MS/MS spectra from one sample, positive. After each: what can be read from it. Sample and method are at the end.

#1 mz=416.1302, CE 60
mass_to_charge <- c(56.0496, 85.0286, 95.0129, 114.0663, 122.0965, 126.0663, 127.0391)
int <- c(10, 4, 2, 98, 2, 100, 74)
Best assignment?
Best formula C16H21N3O10 as [M+H]+; not identified further.
Annotated peaks: 56.0496: C3H6N+ | 114.0663: C4H8N3O+ | 126.0663: C5H8N3O+ | 127.0391: C6H7O3+

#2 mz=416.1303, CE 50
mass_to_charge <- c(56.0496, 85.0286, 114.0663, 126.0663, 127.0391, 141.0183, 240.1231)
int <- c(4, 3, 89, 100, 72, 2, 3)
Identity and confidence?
Level 4: C16H21N3O10 | [M+H]+.
Annotated peaks: 114.0663: C4H8N3O+ | 126.0663: C5H8N3O+ | 127.0391: C6H7O3+

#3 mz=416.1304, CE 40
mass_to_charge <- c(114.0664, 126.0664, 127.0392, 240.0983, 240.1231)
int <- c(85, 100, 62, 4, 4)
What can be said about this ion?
Formula C16H21N3O10 ([M+H]+), rings plus double bonds: 8. No structure assigned.
Annotated peaks: 114.0664: C4H8N3O+ | 126.0664: C5H8N3O+ | 127.0392: C6H7O3+ | 240.0983: C10H14N3O4+

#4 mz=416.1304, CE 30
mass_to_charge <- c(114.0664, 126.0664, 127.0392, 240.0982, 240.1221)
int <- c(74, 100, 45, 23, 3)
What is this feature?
Ion C16H22N3O10+; neutral C16H21N3O10, RDBE 8; structure open.
Annotated peaks: 114.0664: C4H8N3O+ | 126.0664: C5H8N3O+ | 127.0392: C6H7O3+ | 240.0982: C10H14N3O4+

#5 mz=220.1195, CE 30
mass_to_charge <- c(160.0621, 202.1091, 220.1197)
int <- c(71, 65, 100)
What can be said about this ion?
Likely formula C10H13N5O ([M+H]+, ion C10H14N5O+). (p = 0.96).
Ranked candidates for C10H13N5O [M+H]+: Zeatin, CC(=CCNc1nc[nH]c2ncnc1-2)CO, p=32% | 4-(8-amino-7H-purin-6-yl)-2-methylbut-2-en-1-ol, CC(=CCc1ncnc2nc(N)[nH]c12)CO, p=5% | not listed, p=63%
Annotated peaks: 160.0621: C7H6N5+ (C3H8O lost) | 202.1091: C10H12N5+ (H2O lost) | 220.1197: precursor

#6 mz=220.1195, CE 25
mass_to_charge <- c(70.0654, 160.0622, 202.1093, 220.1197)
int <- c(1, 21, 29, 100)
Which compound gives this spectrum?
Likely formula C10H13N5O ([M+H]+, ion C10H14N5O+). (p = 0.97).
Ranked candidates for C10H13N5O [M+H]+: Zeatin, CC(=CCNc1nc[nH]c2ncnc1-2)CO, p=32% | 4-(2-amino-7H-purin-6-yl)-2-methylbut-2-en-1-ol, CC(=CCc1nc(N)nc2nc[nH]c12)CO, p=4% | not listed, p=64%
Annotated peaks: 160.0622: C7H6N5+ (C3H8O lost) | 202.1093: C10H12N5+ (H2O lost) | 220.1197: precursor

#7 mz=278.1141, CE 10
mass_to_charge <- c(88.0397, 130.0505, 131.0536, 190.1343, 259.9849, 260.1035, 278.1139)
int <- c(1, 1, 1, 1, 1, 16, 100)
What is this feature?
Formula C13H15N3O4 ([M+H]+), rings plus double bonds: 8. No structure assigned.
Annotated peaks: 88.0397: C3H6NO2+ | 130.0505: C5H8NO3+ | 190.1343: C11H16N3+ (C2O4 lost) | 260.1035: C13H14N3O3+ (H2O lost) | 278.1139: precursor

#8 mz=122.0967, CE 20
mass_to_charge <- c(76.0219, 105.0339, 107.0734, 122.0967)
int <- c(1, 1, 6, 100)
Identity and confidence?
Likely formula C8H11N ([M+H]+, ion C8H12N+). (p = 0.98).
Ranked candidates for C8H11N [M+H]+: N,N-Dimethylaniline, CN(C)c1ccccc1, p=26% | 2,4-Dimethylaniline, Cc1ccc(N)c(C)c1, p=9% | 2,4,6-Trimethylpyridine, Cc1cc(C)nc(C)c1, p=8% | not listed, p=57%
Annotated peaks: 107.0734: C7H9N+• | 122.0967: precursor

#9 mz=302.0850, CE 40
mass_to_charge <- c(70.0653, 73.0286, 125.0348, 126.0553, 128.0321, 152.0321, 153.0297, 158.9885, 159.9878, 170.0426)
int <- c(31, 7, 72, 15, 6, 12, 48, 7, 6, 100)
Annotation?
Likely formula C10H17NO8 ([M+Na]+, ion C10H17NNaO8+). (p = 0.97).
Annotated peaks: 70.0653: C4H8N+ | 73.0286: C3H5O2+ | 126.0553: C6H8NO2+ | 128.0321: C3H7NNaO3+ | 152.0321: C5H7NNaO3+ | 159.9878: C4H2NO6+ | 170.0426: C5H9NNaO4+

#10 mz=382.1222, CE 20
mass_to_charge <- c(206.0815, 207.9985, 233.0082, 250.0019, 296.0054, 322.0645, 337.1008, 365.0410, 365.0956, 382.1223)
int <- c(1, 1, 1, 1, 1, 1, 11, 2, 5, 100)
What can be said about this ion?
Formula only (level 4): C20H19N3O3S, [M+H]+.
Annotated peaks: 206.0815: C11H12NO3+ | 322.0645: C17H12N3O2S+ (C3H8O lost) | 337.1008: C19H17N2O2S+ (CH3NO lost) | 365.0956: C20H17N2O3S+ (NH3 lost) | 382.1223: precursor

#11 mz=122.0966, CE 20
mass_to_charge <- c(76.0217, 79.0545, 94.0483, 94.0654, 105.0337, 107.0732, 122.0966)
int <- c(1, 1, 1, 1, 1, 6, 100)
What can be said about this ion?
Likely formula C8H11N ([M+H]+, ion C8H12N+). (p = 1.00).
Ranked candidates for C8H11N [M+H]+: N,N-Dimethylaniline, CN(C)c1ccccc1, p=27% | 3,4-Dimethylaniline, Cc1ccc(N)cc1C, p=9% | 2,4,6-Trimethylpyridine, Cc1cc(C)nc(C)c1, p=4% | not listed, p=60%
Annotated peaks: 79.0545: C6H7+ (C2H5N lost) | 94.0654: C6H8N+ (C2H4 lost) | 107.0732: C7H9N+• | 122.0966: precursor

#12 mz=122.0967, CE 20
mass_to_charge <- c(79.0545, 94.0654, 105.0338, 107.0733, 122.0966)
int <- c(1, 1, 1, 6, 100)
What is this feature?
Likely formula C8H11N ([M+H]+, ion C8H12N+). (p = 0.99).
Ranked candidates for C8H11N [M+H]+: N,N-Dimethylaniline, CN(C)c1ccccc1, p=26% | not listed, p=74%
Annotated peaks: 79.0545: C6H7+ (C2H5N lost) | 94.0654: C6H8N+ (C2H4 lost) | 107.0733: C7H9N+• | 122.0966: precursor

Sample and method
Organism listed for the study: Homo sapiens
Dataset: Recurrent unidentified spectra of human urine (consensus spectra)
